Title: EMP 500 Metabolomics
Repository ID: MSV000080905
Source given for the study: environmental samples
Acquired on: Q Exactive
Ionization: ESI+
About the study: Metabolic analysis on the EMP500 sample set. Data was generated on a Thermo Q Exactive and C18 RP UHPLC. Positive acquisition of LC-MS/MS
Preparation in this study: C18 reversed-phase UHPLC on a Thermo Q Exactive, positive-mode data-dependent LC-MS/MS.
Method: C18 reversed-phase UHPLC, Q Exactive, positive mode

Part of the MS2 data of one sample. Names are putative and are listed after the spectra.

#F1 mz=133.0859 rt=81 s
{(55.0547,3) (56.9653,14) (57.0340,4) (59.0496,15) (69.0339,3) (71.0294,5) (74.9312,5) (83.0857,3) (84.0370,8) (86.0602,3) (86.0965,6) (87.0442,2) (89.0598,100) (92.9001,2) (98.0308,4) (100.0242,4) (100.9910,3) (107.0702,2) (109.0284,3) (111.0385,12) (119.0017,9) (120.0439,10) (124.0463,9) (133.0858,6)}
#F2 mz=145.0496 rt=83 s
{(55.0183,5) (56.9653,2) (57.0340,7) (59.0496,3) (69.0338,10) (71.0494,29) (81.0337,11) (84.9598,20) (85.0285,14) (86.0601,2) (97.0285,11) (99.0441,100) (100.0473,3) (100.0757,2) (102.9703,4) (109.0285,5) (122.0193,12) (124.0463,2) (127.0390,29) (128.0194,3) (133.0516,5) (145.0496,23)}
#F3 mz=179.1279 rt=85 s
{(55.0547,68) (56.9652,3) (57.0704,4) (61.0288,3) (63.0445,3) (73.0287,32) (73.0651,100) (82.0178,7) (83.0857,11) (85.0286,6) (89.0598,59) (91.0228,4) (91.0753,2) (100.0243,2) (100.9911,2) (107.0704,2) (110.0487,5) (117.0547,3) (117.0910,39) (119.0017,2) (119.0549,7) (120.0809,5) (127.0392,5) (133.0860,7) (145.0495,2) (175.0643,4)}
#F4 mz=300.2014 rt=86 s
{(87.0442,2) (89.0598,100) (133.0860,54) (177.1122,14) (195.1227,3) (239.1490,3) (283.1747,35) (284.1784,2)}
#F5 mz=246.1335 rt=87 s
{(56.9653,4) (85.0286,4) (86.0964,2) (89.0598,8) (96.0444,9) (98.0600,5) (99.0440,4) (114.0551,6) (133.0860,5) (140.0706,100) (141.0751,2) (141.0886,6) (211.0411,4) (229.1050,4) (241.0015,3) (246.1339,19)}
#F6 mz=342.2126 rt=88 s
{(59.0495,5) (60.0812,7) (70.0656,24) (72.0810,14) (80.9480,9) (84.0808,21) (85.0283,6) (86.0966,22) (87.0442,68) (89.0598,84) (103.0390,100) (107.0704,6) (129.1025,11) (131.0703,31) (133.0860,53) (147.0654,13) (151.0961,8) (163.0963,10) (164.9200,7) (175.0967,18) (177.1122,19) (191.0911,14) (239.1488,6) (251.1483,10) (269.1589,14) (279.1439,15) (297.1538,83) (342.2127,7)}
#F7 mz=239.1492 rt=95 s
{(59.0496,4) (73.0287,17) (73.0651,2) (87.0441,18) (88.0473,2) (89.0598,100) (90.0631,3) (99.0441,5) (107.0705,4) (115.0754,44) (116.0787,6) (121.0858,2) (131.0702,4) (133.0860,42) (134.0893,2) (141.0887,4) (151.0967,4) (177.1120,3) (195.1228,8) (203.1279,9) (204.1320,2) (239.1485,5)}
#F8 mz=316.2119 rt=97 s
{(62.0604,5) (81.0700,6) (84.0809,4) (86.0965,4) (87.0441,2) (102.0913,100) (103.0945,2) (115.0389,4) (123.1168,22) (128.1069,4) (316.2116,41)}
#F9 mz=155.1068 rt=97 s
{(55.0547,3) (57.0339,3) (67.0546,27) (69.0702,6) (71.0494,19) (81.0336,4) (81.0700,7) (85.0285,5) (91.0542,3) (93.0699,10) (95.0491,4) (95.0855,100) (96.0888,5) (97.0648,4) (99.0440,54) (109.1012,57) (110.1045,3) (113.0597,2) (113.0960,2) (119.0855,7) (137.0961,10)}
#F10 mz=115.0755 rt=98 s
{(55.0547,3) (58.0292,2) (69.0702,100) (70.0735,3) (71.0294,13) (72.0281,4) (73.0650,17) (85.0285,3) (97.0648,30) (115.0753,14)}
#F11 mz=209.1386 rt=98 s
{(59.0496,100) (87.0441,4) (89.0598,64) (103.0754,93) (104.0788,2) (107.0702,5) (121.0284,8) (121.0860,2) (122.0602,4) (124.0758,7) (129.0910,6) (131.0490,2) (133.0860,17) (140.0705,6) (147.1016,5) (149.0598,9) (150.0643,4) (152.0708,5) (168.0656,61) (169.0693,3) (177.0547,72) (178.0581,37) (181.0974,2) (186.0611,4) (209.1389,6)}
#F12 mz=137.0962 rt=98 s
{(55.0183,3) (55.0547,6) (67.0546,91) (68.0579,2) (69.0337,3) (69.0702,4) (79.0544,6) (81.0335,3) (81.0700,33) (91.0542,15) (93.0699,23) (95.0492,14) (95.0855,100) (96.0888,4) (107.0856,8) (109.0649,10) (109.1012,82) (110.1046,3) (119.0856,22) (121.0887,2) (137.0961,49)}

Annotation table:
F1 (133.0859): Ion formula C6H13O3+; adduct and structure open. Possibly formed in the source. Confidence 0.99.
Fragment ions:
- 57.0340 C3H5O+ loss of C3H8O2
- 59.0496 C3H7O+ loss of C3H6O2
- 89.0598 C4H9O2+ loss of C2H4O
F2 (145.0496): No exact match. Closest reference: Monomethyl glutaric acid, COC(=O)CCCC(=O)O ([M+H-H2O]+ 129.0546), shifted by +15.9949 (+O). Ion formula C6H9O4+. The scaffold is a hypothesis.
Fragment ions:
- 55.0183 C3H3O+ loss of C3H6O3
- 57.0340 C3H5O+ loss of C3H4O3
- 69.0338 C4H5O+ loss of C2H4O3
- 71.0494 C4H7O+ loss of C2H2O3
- 81.0337 C5H5O+ loss of CH2O2 + H2O
- 85.0285 C4H5O2+ loss of C2H4O2
- 97.0285 C5H5O2+ loss of CH4O2
- 99.0441 C5H7O2+ loss of CH2O2
- 127.0390 C6H7O3+ loss of H2O
- 145.0496 C6H9O4+ (precursor)
F3 (179.1279): C8H19O4+; most likely C8H18O4 as [M+H]+. No structure assigned. Confidence 0.94.
Fragment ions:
- 55.0547 C4H7+
- 73.0287 C3H5O2+
- 73.0651 C4H9O+
- 83.0857 C6H11+ loss of C2H8O4
- 85.0286 C4H5O2+ loss of C4H14O2
- 89.0598 C4H9O2+ loss of C4H10O2
- 117.0910 C6H13O2+ loss of C2H6O2
F4 (300.2014): [M+NH4]+ of C12H26O7: Hexaethylene glycol, OCCOCCOCCOCCOCCOCCO. Likely class: Organooxygen compounds. Confidence 0.95.
Chance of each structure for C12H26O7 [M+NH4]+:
- Hexaethylene glycol, OCCOCCOCCOCCOCCOCCO (0.95)
- not listed (0.05)
Fragment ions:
- 89.0598 C4H9O2+ from *CCOCCO
- 283.1747 C12H27O7+ loss of NH3
F5 (246.1335): Ion formula C11H20NO5+; adduct and structure open.
Fragment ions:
- 89.0598 C4H9O2+
- 96.0444 C5H6NO+
- 98.0600 C5H8NO+
- 99.0440 C5H7O2+
- 114.0551 C5H8NO2+
- 140.0706 C7H10NO2+
- 246.1339 C11H20NO5+ (precursor)
F6 (342.2126): Ion formula C14H32NO8+; adduct and structure open. Confidence 0.98.
Fragment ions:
- 59.0495 C3H7O+
- 85.0283 C4H5O2+
- 87.0442 C4H7O2+
- 89.0598 C4H9O2+
- 103.0390 C4H7O3+
- 107.0704 C4H11O3+
- 131.0703 C6H11O3+
- 147.0654 C6H11O4+
- 151.0961 C6H15O4+
- 163.0963 C7H15O4+
- 175.0967 C8H15O4+
- 177.1122 C8H17O4+
- 239.1488 C10H23O6+
- 251.1483 C11H23O6+ loss of C3H9NO2
- 269.1589 C11H25O7+ loss of C3H7NO
- 279.1439 C12H23O7+ loss of C2H9NO
- 297.1538 C12H25O8+ loss of C2H7N
- 342.2127 C14H32NO8+ (precursor)
F7 (239.1492): Ion formula C10H23O6+; adduct and structure open. Possibly formed in the source. Confidence 0.99.
Fragment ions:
- 73.0287 C3H5O2+
- 87.0441 C4H7O2+
- 89.0598 C4H9O2+
- 99.0441 C5H7O2+
- 115.0754 C6H11O2+
- 131.0702 C6H11O3+
- 151.0967 C6H15O4+ loss of C4H8O2
- 195.1228 C8H19O5+ loss of C2H4O
- 203.1279 C10H19O4+ loss of 2 H2O
- 239.1485 C10H23O6+ (precursor)
F8 (316.2119): C16H30NO5+; most likely C16H29NO5 as [M+H]+. No structure assigned. Likely class: Fatty Acyls. Confidence 0.91.
Chance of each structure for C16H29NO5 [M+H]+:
- COC(=O)CCC(=O)OCCN1C(C)(C)CC(O)CC1(C)C (0.11)
- CC1(C)CC(OC(=O)CCCC(=O)O)CC(C)(C)N1CCO (in silico) (0.03)
- COC(=O)CCC(=O)OC1CC(C)(C)N(CCO)C(C)(C)C1 (in silico) (0.03)
- not listed (0.83)
Fragment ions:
- 62.0604 C2H8NO+
- 81.0700 C6H9+
- 86.0965 C5H12N+
- 102.0913 C5H12NO+
- 115.0389 C5H7O3+
- 123.1168 C9H15+
- 316.2116 C16H30NO5+ (precursor)
F9 (155.1068): Ion formula C9H15O2+; adduct and structure open.
Fragment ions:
- 67.0546 C5H7+ loss of C4H8O2
- 69.0702 C5H9+ loss of C4H6O2
- 71.0494 C4H7O+ loss of C5H8O
- 81.0336 C5H5O+ loss of C4H10O
- 81.0700 C6H9+ loss of C3H6O2
- 85.0285 C4H5O2+ loss of C5H10
- 93.0699 C7H9+ loss of C2H6O2
- 95.0491 C6H7O+ loss of C3H8O
- 95.0855 C7H11+ loss of C2H4O2
- 97.0648 C6H9O+ loss of C3H6O
- 99.0440 C5H7O2+ loss of C4H8
- 109.1012 C8H13+ loss of CH2O2
- 119.0855 C9H11+ loss of 2 H2O
- 137.0961 C9H13O+ loss of H2O
F10 (115.0755): Ion formula C6H11O2+; adduct and structure open. Likely class: Lactones.
Fragment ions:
- 69.0702 C5H9+ loss of CH2O2
- 73.0650 C4H9O+ loss of C2H2O
- 97.0648 C6H9O+ loss of H2O
- 115.0753 C6H11O2+ (precursor)
F11 (209.1386): C9H21O5+; most likely C9H20O5 as [M+H]+. No structure assigned. Confidence 0.97.
Chance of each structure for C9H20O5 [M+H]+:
- COCCOCCOCCOCCO (0.49)
- not listed (0.51)
Fragment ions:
- 59.0496 C3H7O+
- 89.0598 C4H9O2+
- 103.0754 C5H11O2+
- 107.0702 C4H11O3+
- 129.0910 C7H13O2+ loss of C2H8O3
- 147.1016 C7H15O3+ loss of C2H6O2
- 209.1389 C9H21O5+ (precursor)
F12 (137.0962): Ion formula C9H13O+; adduct and structure open. Confidence 1.00.
Fragment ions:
- 55.0547 C4H7+ loss of C5H6O
- 67.0546 C5H7+ loss of C4H6O
- 79.0544 C6H7+ loss of C3H6O
- 81.0700 C6H9+ loss of C3H4O
- 91.0542 C7H7+ loss of C2H6O
- 93.0699 C7H9+ loss of C2H4O
- 95.0492 C6H7O+ loss of C3H6
- 95.0855 C7H11+ loss of C2H2O
- 107.0856 C8H11+ loss of CH2O
- 109.0649 C7H9O+ loss of C2H4
- 109.1012 C8H13+ loss of CO
- 119.0856 C9H11+ loss of H2O
- 137.0961 C9H13O+ (precursor)
